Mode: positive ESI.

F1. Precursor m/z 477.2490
85.0287	11 (C4H5O2+)
107.0854	6 (C8H11+)
109.1013	13 (C8H13+)
121.1010	7 (C9H13+)
133.1012	17 (C10H13+)
147.1169	24 (C11H15+)
159.1172	7 (C12H15+)
173.1326	12 (C13H17+)
179.1066	6 (C11H15O2+)
193.1221	20 (C12H17O2+)
199.1483	12 (C15H19+)
255.2110	100 (C19H27+)
283.2070	9 (C20H27O+ (C6H10O7 lost))
301.2166	92 (C20H29O2+ (C6H8O6 lost))
-> The ion is C26H37O8+. RT = 6.7 min

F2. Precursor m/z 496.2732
95.0857	9 (C7H11+)
105.0697	6 (C8H9+)
126.0220	100 (C2H8NO3S+)
159.1171	12 (C12H15+)
175.1115	6 (C12H15O+)
187.1480	6 (C14H19+)
211.1488	11 (C16H19+)
307.2422	14 (C23H31+ (C3H11NO6S lost))
317.2271	11 (C24H29+ (C2H13NO6S lost))
325.2524	7 (C23H33O+ (C3H9NO5S lost))
333.7307	6
335.2368	23 (C24H31O+ (C2H11NO5S lost))
353.2488	16 (C24H33O2+ (C2H9NO4S lost))
478.2590	8
-> The ion is C26H42NO6S+. Class: Steroids and steroid derivatives. RT = 6.3 min

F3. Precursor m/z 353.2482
95.0858	15 (C7H11+)
143.0859	22 (C11H11+)
185.1331	14 (C14H17+ (C10H16O2 lost))
209.1328	16 (C16H17+ (C8H16O2 lost))
225.1645	18 (C17H21+ (C7H12O2 lost))
235.1486	62 (C18H19+ (C6H14O2 lost))
245.1542	31 (C16H21O2+ (C8H12 lost))
253.1591	41 (C18H21O+ (C6H12O lost))
271.1698	71 (C18H23O2+ (C6H10 lost))
285.1860	15 (C19H25O2+ (C5H8 lost))
297.1866	26
317.2266	36 (C24H29+ (2 H2O lost))
335.2367	47 (C24H31O+ (H2O lost))
353.2497	100 (precursor)
-> The ion is C24H33O2+. Class: Steroids and steroid derivatives. RT = 6.6 min

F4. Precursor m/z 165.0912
67.0546	3 (C5H7+ (C5H6O2 lost))
81.0701	1 (C6H9+ (C4H4O2 lost))
83.0149	2
95.0854	1 (C7H11+ (C3H2O2 lost))
100.0244	5
101.0251	13
109.1013	8 (C8H13+ (C2O2 lost))
119.0358	3
119.0857	5 (C9H11+ (CH2O2 lost))
122.0727	2
123.0806	2 (C8H11O+ (C2H2O lost))
137.0962	26 (C9H13O+ (CO lost))
147.0808	1 (C10H11O+ (H2O lost))
165.0912	100 (precursor)
-> The ion is C10H13O2+. RT = 6.3 min.
Structure candidates for C10H12O2 [M+H]+, most likely first: Duroquinone, CC1=C(C)C(=O)C(C)=C(C)C1=O 0.49 | none of these 0.51

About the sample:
Organism or sample type: Mus musculus
MS platform: Q Exactive
Preparation in this study: Microflow LC on a Q Exactive.
Study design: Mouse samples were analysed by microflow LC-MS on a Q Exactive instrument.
Method: microflow LC, Q Exactive
Project: 07192021 samples QE data
Accession: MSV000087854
